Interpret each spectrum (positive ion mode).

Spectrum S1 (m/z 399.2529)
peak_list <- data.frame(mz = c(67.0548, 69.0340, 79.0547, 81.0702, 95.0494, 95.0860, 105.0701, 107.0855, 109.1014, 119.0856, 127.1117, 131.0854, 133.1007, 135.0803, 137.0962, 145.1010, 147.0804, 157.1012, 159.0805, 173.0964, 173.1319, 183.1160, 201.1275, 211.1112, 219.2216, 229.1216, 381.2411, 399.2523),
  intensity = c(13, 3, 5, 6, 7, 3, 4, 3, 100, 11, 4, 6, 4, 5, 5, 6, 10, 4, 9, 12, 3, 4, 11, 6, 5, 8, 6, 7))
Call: The ion is C25H35O4+. Class: Prenol lipids. (p = 0.97). Retention 9.6 min.
Annotated peaks: 399.2523 = C25H35O4+ precursor; 229.1216 = C15H17O2+ (loss of C10H18O2); 211.1112 = C15H15O+ (loss of C10H20O3); 201.1275 = C14H17O+ (loss of C11H18O3); 173.0964 = C12H13O+; 159.0805 = C11H11O+; 157.1012 = C12H13+; 147.0804 = C10H11O+; 145.1010 = C11H13+; 137.0962 = C9H13O+; 135.0803 = C9H11O+; 133.1007 = C10H13+; 131.0854 = C10H11+; 127.1117 = C8H15O+; 119.0856 = C9H11+; 109.1014 = C8H13+; 105.0701 = C8H9+; 95.0494 = C6H7O+; 81.0702 = C6H9+; 79.0547 = C6H7+; 67.0548 = C5H7+

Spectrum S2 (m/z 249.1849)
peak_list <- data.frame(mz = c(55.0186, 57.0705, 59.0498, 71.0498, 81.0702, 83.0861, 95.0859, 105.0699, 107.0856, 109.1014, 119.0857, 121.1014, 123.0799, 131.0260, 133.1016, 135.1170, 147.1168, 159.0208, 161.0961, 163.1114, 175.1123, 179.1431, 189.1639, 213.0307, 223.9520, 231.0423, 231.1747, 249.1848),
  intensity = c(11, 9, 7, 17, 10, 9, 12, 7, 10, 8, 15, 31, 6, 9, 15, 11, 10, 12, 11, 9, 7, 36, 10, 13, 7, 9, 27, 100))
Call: The ion is C16H25O2+. (p = 1.00). Retention 9.5 min.
Annotated peaks: 249.1848 = C16H25O2+ precursor; 231.1747 = C16H23O+ (loss of H2O); 189.1639 = C14H21+ (loss of C2H4O2); 179.1431 = C12H19O+ (loss of C4H6O); 175.1123 = C12H15O+ (loss of C4H10O); 163.1114 = C11H15O+ (loss of C5H10O); 161.0961 = C11H13O+ (loss of C5H12O); 147.1168 = C11H15+ (loss of C5H10O2); 135.1170 = C10H15+ (loss of C6H10O2); 133.1016 = C10H13+ (loss of C6H12O2); 123.0799 = C8H11O+ (loss of C8H14O); 121.1014 = C9H13+ (loss of C7H12O2); 119.0857 = C9H11+ (loss of C7H14O2); 109.1014 = C8H13+ (loss of C8H12O2); 107.0856 = C8H11+ (loss of C8H14O2); 105.0699 = C8H9+ (loss of C8H16O2); 95.0859 = C7H11+ (loss of C9H14O2); 83.0861 = C6H11+ (loss of C10H14O2); 81.0702 = C6H9+ (loss of C10H16O2); 71.0498 = C4H7O+ (loss of C12H18O); 59.0498 = C3H7O+ (loss of C13H18O); 57.0705 = C4H9+ (loss of C12H16O2); 55.0186 = C3H3O+ (loss of C13H22O)

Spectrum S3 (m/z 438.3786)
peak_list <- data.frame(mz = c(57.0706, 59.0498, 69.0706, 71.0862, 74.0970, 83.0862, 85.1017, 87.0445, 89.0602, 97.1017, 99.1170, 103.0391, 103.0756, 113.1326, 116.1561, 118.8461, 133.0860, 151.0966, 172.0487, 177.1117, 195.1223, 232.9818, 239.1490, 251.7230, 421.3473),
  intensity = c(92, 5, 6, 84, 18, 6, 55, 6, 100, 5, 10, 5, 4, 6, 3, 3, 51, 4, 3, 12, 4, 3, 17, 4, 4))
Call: Likely formula C23H48O6 ([M+NH4]+, ion C23H52NO6+). (p = 0.97). Retention 10.5 min.
Annotated peaks: 239.1490 = C10H23O6+ (loss of C13H29N); 195.1223 = C8H19O5+; 151.0966 = C6H15O4+; 113.1326 = C8H17+; 103.0391 = C4H7O3+; 99.1170 = C7H15+; 97.1017 = C7H13+; 87.0445 = C4H7O2+; 85.1017 = C6H13+; 83.0862 = C6H11+; 71.0862 = C5H11+; 69.0706 = C5H9+; 59.0498 = C3H7O+; 57.0706 = C4H9+
Ranked candidates for C23H48O6 [M+NH4]+: 2-[2-[2-[2-(2-tridecoxyethoxy)ethoxy]ethoxy]ethoxy]ethanol, CCCCCCCCCCCCCOCCOCCOCCOCCOCCO, p=0.30; not listed, p=0.70

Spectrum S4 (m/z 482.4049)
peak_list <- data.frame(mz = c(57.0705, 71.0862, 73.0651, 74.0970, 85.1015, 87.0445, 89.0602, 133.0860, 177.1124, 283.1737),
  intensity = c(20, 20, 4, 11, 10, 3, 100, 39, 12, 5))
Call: Likely formula C25H52O7 ([M+NH4]+, ion C25H56NO7+). (p = 0.97). Retention 10.7 min.
Annotated peaks: 85.1015 = C6H13+; 71.0862 = C5H11+; 57.0705 = C4H9+
Ranked candidates for C25H52O7 [M+NH4]+: CCCCCCCCCCCCCOCCOCCOCCOCCOCCOCCO, p=0.30; CC(C)CCCCCCCCCCOCCOCCOCCOCCOCCOCCO, p=0.11; not listed, p=0.59

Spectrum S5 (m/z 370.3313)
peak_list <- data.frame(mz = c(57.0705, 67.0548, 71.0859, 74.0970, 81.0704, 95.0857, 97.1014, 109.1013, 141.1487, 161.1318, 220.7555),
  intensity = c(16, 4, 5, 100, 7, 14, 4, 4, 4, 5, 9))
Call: The ion is C22H44NO3+. (p = 1.00). Retention 10.1 min.
Annotated peaks: 161.1318 = C12H17+; 109.1013 = C8H13+; 97.1014 = C7H13+; 95.0857 = C7H11+; 81.0704 = C6H9+; 74.0970 = C4H12N+; 71.0859 = C5H11+; 57.0705 = C4H9+

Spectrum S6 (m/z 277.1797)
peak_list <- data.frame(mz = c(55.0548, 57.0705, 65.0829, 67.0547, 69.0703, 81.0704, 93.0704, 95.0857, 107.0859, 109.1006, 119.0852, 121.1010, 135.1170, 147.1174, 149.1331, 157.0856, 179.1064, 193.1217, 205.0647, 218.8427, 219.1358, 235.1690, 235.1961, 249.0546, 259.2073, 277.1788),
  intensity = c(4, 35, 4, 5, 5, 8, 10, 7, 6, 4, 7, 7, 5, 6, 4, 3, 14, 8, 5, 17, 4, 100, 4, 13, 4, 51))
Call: The ion is C17H25O3+. (p = 0.99). Retention 10.1 min.
Annotated peaks: 277.1788 = C17H25O3+ precursor; 235.1690 = C15H23O2+ (loss of C2H2O); 193.1217 = C12H17O2+ (loss of C5H8O); 179.1064 = C11H15O2+ (loss of C6H10O); 149.1331 = C11H17+ (loss of C6H8O3); 147.1174 = C11H15+ (loss of C6H10O3); 135.1170 = C10H15+ (loss of C7H10O3); 121.1010 = C9H13+ (loss of C8H12O3); 119.0852 = C9H11+ (loss of C8H14O3); 107.0859 = C8H11+ (loss of C9H14O3); 95.0857 = C7H11+ (loss of C10H14O3); 93.0704 = C7H9+ (loss of C10H16O3); 81.0704 = C6H9+ (loss of C11H16O3); 69.0703 = C5H9+; 67.0547 = C5H7+; 57.0705 = C4H9+
Ranked candidates for C17H24O3 [M+H]+: (2,6-ditert-butyl-4-formylphenyl) acetate, CC(=O)Oc1c(C(C)(C)C)cc(C=O)cc1C(C)(C)C, p=0.37; (3,6-ditert-butyl-2-formylphenyl) acetate, CC(=O)Oc1c(C(C)(C)C)ccc(C(C)(C)C)c1C=O, p=0.05; (2,4-ditert-butyl-6-formylphenyl) acetate, CC(=O)Oc1c(C=O)cc(C(C)(C)C)cc1C(C)(C)C, p=0.04; not listed, p=0.54

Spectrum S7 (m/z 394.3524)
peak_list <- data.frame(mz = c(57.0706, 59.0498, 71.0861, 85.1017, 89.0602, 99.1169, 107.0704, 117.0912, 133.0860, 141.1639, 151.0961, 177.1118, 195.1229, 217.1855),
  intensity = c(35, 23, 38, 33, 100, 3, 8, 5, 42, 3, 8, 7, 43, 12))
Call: Likely formula C21H44O5 ([M+NH4]+, ion C21H48NO5+). Class: Organooxygen compounds. (p = 0.96). Retention 10.7 min.
Annotated peaks: 195.1229 = C8H19O5+ (loss of C13H29N); 151.0961 = C6H15O4+; 117.0912 = C6H13O2+; 107.0704 = C4H11O3+; 85.1017 = C6H13+; 71.0861 = C5H11+; 59.0498 = C3H7O+; 57.0706 = C4H9+
Ranked candidates for C21H44O5 [M+NH4]+: 2-[2-[2-(2-tridecoxyethoxy)ethoxy]ethoxy]ethanol, CCCCCCCCCCCCCOCCOCCOCCOCCO, p=0.30; 2-[2-[2-[2-(11-methyldodecoxy)ethoxy]ethoxy]ethoxy]ethanol, CC(C)CCCCCCCCCCOCCOCCOCCOCCO, p=0.05; not listed, p=0.65

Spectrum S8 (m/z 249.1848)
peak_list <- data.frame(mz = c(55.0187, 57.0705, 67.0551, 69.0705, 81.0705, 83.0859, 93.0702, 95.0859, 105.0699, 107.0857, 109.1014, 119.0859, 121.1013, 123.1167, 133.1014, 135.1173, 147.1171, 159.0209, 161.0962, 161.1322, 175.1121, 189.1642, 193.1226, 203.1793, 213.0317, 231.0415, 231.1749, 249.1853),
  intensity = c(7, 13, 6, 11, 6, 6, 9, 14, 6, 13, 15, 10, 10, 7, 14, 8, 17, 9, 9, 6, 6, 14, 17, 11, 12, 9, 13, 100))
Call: The ion is C16H25O2+. (p = 0.99). Retention 9.9 min.
Annotated peaks: 249.1853 = C16H25O2+ precursor; 231.1749 = C16H23O+ (loss of H2O); 203.1793 = C15H23+ (loss of CH2O2); 193.1226 = C12H17O2+ (loss of C4H8); 189.1642 = C14H21+ (loss of C2H4O2); 175.1121 = C12H15O+ (loss of C4H10O); 161.1322 = C12H17+ (loss of C4H8O2); 161.0962 = C11H13O+ (loss of C5H12O); 147.1171 = C11H15+ (loss of C5H10O2); 135.1173 = C10H15+ (loss of C6H10O2); 133.1014 = C10H13+ (loss of C6H12O2); 123.1167 = C9H15+ (loss of C7H10O2); 121.1013 = C9H13+ (loss of C7H12O2); 119.0859 = C9H11+ (loss of C7H14O2); 109.1014 = C8H13+ (loss of C8H12O2); 107.0857 = C8H11+ (loss of C8H14O2); 105.0699 = C8H9+ (loss of C8H16O2); 95.0859 = C7H11+ (loss of C9H14O2); 93.0702 = C7H9+ (loss of C9H16O2); 83.0859 = C6H11+ (loss of C10H14O2); 81.0705 = C6H9+ (loss of C10H16O2); 69.0705 = C5H9+ (loss of C11H16O2); 67.0551 = C5H7+ (loss of C11H18O2); 57.0705 = C4H9+ (loss of C12H16O2); 55.0187 = C3H3O+ (loss of C13H22O)

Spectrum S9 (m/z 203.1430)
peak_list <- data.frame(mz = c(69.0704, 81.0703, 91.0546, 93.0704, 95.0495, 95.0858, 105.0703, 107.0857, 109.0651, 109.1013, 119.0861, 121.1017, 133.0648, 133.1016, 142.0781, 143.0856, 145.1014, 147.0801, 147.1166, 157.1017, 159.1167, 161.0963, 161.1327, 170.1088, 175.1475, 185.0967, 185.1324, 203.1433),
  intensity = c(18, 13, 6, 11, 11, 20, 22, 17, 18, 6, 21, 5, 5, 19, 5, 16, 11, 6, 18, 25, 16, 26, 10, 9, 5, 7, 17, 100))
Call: The ion is C14H19O+. (p = 1.00). Retention 9.8 min.
Annotated peaks: 203.1433 = C14H19O+ precursor; 185.1324 = C14H17+ (loss of H2O); 175.1475 = C13H19+ (loss of CO); 170.1088 = C13H14+•; 161.1327 = C12H17+ (loss of C2H2O); 161.0963 = C11H13O+ (loss of C3H6); 159.1167 = C12H15+ (loss of C2H4O); 157.1017 = C12H13+ (loss of C2H6O); 147.1166 = C11H15+ (loss of C3H4O); 147.0801 = C10H11O+ (loss of C4H8); 145.1014 = C11H13+ (loss of C3H6O); 143.0856 = C11H11+ (loss of C3H8O); 142.0781 = C11H10+•; 133.1016 = C10H13+ (loss of C4H6O); 133.0648 = C9H9O+ (loss of C5H10); 121.1017 = C9H13+ (loss of C5H6O); 119.0861 = C9H11+ (loss of C5H8O); 109.1013 = C8H13+ (loss of C6H6O); 109.0651 = C7H9O+ (loss of C7H10); 107.0857 = C8H11+ (loss of C6H8O); 105.0703 = C8H9+ (loss of C6H10O); 95.0858 = C7H11+ (loss of C7H8O); 95.0495 = C6H7O+ (loss of C8H12); 93.0704 = C7H9+ (loss of C7H10O); 91.0546 = C7H7+ (loss of C7H12O); 81.0703 = C6H9+ (loss of C8H10O); 69.0704 = C5H9+ (loss of C9H10O)

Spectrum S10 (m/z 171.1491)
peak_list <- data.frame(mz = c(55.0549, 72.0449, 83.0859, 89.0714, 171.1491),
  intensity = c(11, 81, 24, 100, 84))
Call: Likely formula C9H18N2O ([M+H]+, ion C9H19N2O+). (p = 0.90). Retention 10.1 min.
Annotated peaks: 171.1491 = C9H19N2O+ precursor; 89.0714 = C3H9N2O+ (loss of C6H10); 83.0859 = C6H11+ (loss of C3H8N2O); 72.0449 = C3H6NO+ (loss of C6H13N); 55.0549 = C4H7+ (loss of C5H12N2O)
Ranked candidates for C9H18N2O [M+H]+: 3-Cyclohexyl-1,1-dimethylurea, CN(C)C(=O)NC1CCCCC1, p=0.24; not listed, p=0.76

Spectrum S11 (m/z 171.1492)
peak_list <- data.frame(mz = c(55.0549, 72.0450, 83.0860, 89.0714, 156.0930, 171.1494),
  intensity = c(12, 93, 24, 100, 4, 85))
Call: Likely formula C9H18N2O ([M+H]+, ion C9H19N2O+). (p = 0.90). Retention 10.0 min.
Annotated peaks: 171.1494 = C9H19N2O+ precursor; 89.0714 = C3H9N2O+ (loss of C6H10); 83.0860 = C6H11+ (loss of C3H8N2O); 72.0450 = C3H6NO+ (loss of C6H13N); 55.0549 = C4H7+ (loss of C5H12N2O)
Ranked candidates for C9H18N2O [M+H]+: 3-Cyclohexyl-1,1-dimethylurea, CN(C)C(=O)NC1CCCCC1, p=0.24; not listed, p=0.76

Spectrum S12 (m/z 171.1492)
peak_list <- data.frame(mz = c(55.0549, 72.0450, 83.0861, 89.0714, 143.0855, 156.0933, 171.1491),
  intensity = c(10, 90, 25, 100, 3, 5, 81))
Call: Likely formula C9H18N2O ([M+H]+, ion C9H19N2O+). (p = 0.90). Retention 9.9 min.
Annotated peaks: 171.1491 = C9H19N2O+ precursor; 89.0714 = C3H9N2O+ (loss of C6H10); 83.0861 = C6H11+ (loss of C3H8N2O); 72.0450 = C3H6NO+ (loss of C6H13N); 55.0549 = C4H7+ (loss of C5H12N2O)
Ranked candidates for C9H18N2O [M+H]+: 3-Cyclohexyl-1,1-dimethylurea, CN(C)C(=O)NC1CCCCC1, p=0.24; not listed, p=0.76

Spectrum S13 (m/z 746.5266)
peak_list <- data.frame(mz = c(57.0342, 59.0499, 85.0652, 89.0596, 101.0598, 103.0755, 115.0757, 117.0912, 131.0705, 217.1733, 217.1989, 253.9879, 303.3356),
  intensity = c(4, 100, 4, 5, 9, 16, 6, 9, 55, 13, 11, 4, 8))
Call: Likely formula C36H72O14 ([M+NH4]+, ion C36H76NO14+). (p = 0.91). Retention 9.5 min.
Annotated peaks: 131.0705 = C6H11O3+; 117.0912 = C6H13O2+; 115.0757 = C6H11O2+; 103.0755 = C5H11O2+; 101.0598 = C5H9O2+; 89.0596 = C4H9O2+; 59.0499 = C3H7O+; 57.0342 = C3H5O+
Ranked candidates for C36H72O14 [M+NH4]+: CC(O)COC(C)COC(C)COC(C)COC(C)COC(C)COC(C)COC(C)COC(C)COC(C)COC(C)COCCC(=O)O, p=0.15; not listed, p=0.85

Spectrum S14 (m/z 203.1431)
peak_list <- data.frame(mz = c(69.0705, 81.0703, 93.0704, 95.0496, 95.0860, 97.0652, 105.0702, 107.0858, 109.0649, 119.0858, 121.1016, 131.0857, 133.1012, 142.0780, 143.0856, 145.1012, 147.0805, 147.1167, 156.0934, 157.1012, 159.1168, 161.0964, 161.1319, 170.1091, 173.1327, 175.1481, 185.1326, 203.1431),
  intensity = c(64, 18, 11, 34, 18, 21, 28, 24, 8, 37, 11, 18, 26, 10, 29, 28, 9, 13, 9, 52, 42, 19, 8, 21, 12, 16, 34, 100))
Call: The ion is C14H19O+. (p = 1.00). Retention 9.6 min.
Annotated peaks: 203.1431 = C14H19O+ precursor; 185.1326 = C14H17+ (loss of H2O); 175.1481 = C13H19+ (loss of CO); 173.1327 = C13H17+ (loss of CH2O); 170.1091 = C13H14+•; 161.1319 = C12H17+ (loss of C2H2O); 161.0964 = C11H13O+ (loss of C3H6); 159.1168 = C12H15+ (loss of C2H4O); 157.1012 = C12H13+ (loss of C2H6O); 156.0934 = C12H12+•; 147.1167 = C11H15+ (loss of C3H4O); 147.0805 = C10H11O+ (loss of C4H8); 145.1012 = C11H13+ (loss of C3H6O); 143.0856 = C11H11+ (loss of C3H8O); 142.0780 = C11H10+•; 133.1012 = C10H13+ (loss of C4H6O); 131.0857 = C10H11+ (loss of C4H8O); 121.1016 = C9H13+ (loss of C5H6O); 119.0858 = C9H11+ (loss of C5H8O); 109.0649 = C7H9O+ (loss of C7H10); 107.0858 = C8H11+ (loss of C6H8O); 105.0702 = C8H9+ (loss of C6H10O); 97.0652 = C6H9O+ (loss of C8H10); 95.0860 = C7H11+ (loss of C7H8O); 95.0496 = C6H7O+ (loss of C8H12); 93.0704 = C7H9+ (loss of C7H10O); 81.0703 = C6H9+ (loss of C8H10O); 69.0705 = C5H9+ (loss of C9H10O)

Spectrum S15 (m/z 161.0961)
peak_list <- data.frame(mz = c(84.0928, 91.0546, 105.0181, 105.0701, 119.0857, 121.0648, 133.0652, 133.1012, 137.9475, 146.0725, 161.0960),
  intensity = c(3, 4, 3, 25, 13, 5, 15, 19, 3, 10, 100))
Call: The ion is C11H13O+. (p = 1.00). Retention 9.8 min.
Annotated peaks: 161.0960 = C11H13O+ precursor; 146.0725 = C10H10O+•; 133.1012 = C10H13+ (loss of CO); 133.0652 = C9H9O+ (loss of C2H4); 121.0648 = C8H9O+ (loss of C3H4); 119.0857 = C9H11+ (loss of C2H2O); 105.0701 = C8H9+ (loss of C3H4O); 91.0546 = C7H7+ (loss of C4H6O)

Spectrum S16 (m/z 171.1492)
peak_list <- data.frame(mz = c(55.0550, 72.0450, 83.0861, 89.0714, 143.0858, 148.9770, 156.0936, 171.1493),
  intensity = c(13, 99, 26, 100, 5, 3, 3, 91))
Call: Likely formula C9H18N2O ([M+H]+, ion C9H19N2O+). (p = 0.90). Retention 9.5 min.
Annotated peaks: 171.1493 = C9H19N2O+ precursor; 89.0714 = C3H9N2O+ (loss of C6H10); 83.0861 = C6H11+ (loss of C3H8N2O); 72.0450 = C3H6NO+ (loss of C6H13N); 55.0550 = C4H7+ (loss of C5H12N2O)
Ranked candidates for C9H18N2O [M+H]+: 3-Cyclohexyl-1,1-dimethylurea, CN(C)C(=O)NC1CCCCC1, p=0.24; not listed, p=0.76

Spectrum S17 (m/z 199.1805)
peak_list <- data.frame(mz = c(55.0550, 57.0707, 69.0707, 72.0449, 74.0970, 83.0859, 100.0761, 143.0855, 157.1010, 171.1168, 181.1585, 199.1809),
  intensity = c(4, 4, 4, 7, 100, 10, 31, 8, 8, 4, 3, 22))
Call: Likely formula C11H22N2O ([M+H]+, ion C11H23N2O+). Class: Organic carbonic acids and derivatives. (p = 0.94). Retention 9.4 min.
Annotated peaks: 199.1809 = C11H23N2O+ precursor; 100.0761 = C5H10NO+ (loss of C6H13N); 83.0859 = C6H11+ (loss of C5H12N2O); 74.0970 = C4H12N+ (loss of C7H11NO); 72.0449 = C3H6NO+ (loss of C8H17N)
Ranked candidates for C11H22N2O [M+H]+: 3-cyclohexyl-1,1-diethylurea, CCN(CC)C(=O)NC1CCCCC1, p=0.20; not listed, p=0.80

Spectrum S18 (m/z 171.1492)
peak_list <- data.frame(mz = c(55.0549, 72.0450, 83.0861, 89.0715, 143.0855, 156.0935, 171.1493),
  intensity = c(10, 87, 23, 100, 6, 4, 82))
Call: Likely formula C9H18N2O ([M+H]+, ion C9H19N2O+). (p = 0.90). Retention 9.4 min.
Annotated peaks: 171.1493 = C9H19N2O+ precursor; 89.0715 = C3H9N2O+ (loss of C6H10); 83.0861 = C6H11+ (loss of C3H8N2O); 72.0450 = C3H6NO+ (loss of C6H13N); 55.0549 = C4H7+ (loss of C5H12N2O)
Ranked candidates for C9H18N2O [M+H]+: 3-Cyclohexyl-1,1-dimethylurea, CN(C)C(=O)NC1CCCCC1, p=0.24; not listed, p=0.76

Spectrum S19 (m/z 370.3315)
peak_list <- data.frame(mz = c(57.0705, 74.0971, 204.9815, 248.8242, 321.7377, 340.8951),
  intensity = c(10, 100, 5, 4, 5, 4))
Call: The ion is C22H44NO3+. (p = 0.98). Retention 10.0 min.
Annotated peaks: 74.0971 = C4H12N+; 57.0705 = C4H9+

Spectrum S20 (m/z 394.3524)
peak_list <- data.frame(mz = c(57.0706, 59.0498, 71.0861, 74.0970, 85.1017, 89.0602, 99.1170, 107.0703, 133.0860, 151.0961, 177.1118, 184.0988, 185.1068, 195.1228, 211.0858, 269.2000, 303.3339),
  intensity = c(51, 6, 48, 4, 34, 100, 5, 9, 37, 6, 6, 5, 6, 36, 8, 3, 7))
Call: Likely formula C21H44O5 ([M+NH4]+, ion C21H48NO5+). (p = 0.96). Retention 10.6 min.
Annotated peaks: 195.1228 = C8H19O5+ (loss of C13H29N); 151.0961 = C6H15O4+; 107.0703 = C4H11O3+; 99.1170 = C7H15+; 85.1017 = C6H13+; 71.0861 = C5H11+; 59.0498 = C3H7O+; 57.0706 = C4H9+
Ranked candidates for C21H44O5 [M+NH4]+: 2-[2-[2-(2-tridecoxyethoxy)ethoxy]ethoxy]ethanol, CCCCCCCCCCCCCOCCOCCOCCOCCO, p=0.30; 2-[2-[2-[2-(11-methyldodecoxy)ethoxy]ethoxy]ethoxy]ethanol, CC(C)CCCCCCCCCCOCCOCCOCCOCCO, p=0.05; not listed, p=0.65

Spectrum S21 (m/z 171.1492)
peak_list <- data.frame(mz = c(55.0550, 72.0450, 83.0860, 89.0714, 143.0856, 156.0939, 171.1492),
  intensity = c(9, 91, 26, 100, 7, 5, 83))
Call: Likely formula C9H18N2O ([M+H]+, ion C9H19N2O+). (p = 0.90). Retention 9.6 min.
Annotated peaks: 171.1492 = C9H19N2O+ precursor; 89.0714 = C3H9N2O+ (loss of C6H10); 83.0860 = C6H11+ (loss of C3H8N2O); 72.0450 = C3H6NO+ (loss of C6H13N); 55.0550 = C4H7+ (loss of C5H12N2O)
Ranked candidates for C9H18N2O [M+H]+: 3-Cyclohexyl-1,1-dimethylurea, CN(C)C(=O)NC1CCCCC1, p=0.24; not listed, p=0.76

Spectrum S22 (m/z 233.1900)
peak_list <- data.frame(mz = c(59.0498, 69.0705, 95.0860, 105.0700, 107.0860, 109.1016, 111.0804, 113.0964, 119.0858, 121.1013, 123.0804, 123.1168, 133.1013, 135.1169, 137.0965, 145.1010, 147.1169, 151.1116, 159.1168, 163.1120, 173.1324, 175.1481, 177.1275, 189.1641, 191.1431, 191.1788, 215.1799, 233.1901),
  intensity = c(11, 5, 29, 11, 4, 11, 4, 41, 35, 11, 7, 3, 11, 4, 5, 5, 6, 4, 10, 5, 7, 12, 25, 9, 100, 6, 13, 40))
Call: The ion is C16H25O+. (p = 1.00). Retention 9.5 min.
Annotated peaks: 233.1901 = C16H25O+ precursor; 215.1799 = C16H23+ (loss of H2O); 191.1788 = C14H23+ (loss of C2H2O); 191.1431 = C13H19O+ (loss of C3H6); 189.1641 = C14H21+ (loss of C2H4O); 177.1275 = C12H17O+ (loss of C4H8); 175.1481 = C13H19+ (loss of C3H6O); 173.1324 = C13H17+ (loss of C3H8O); 163.1120 = C11H15O+ (loss of C5H10); 159.1168 = C12H15+ (loss of C4H10O); 147.1169 = C11H15+ (loss of C5H10O); 145.1010 = C11H13+ (loss of C5H12O); 137.0965 = C9H13O+ (loss of C7H12); 135.1169 = C10H15+ (loss of C6H10O); 133.1013 = C10H13+ (loss of C6H12O); 123.0804 = C8H11O+ (loss of C8H14); 121.1013 = C9H13+ (loss of C7H12O); 119.0858 = C9H11+ (loss of C7H14O); 113.0964 = C7H13O+ (loss of C9H12); 111.0804 = C7H11O+ (loss of C9H14); 109.1016 = C8H13+ (loss of C8H12O); 107.0860 = C8H11+ (loss of C8H14O); 105.0700 = C8H9+ (loss of C8H16O); 95.0860 = C7H11+ (loss of C9H14O); 69.0705 = C5H9+ (loss of C11H16O); 59.0498 = C3H7O+ (loss of C13H18)

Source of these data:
Source given for the study: environmental samples
Mass spectrometer: Q Exactive HF
Preparation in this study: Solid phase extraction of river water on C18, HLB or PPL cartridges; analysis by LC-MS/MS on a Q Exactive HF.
Material: river water dissolved organic matter
Extract: C18 solid phase extraction
Title: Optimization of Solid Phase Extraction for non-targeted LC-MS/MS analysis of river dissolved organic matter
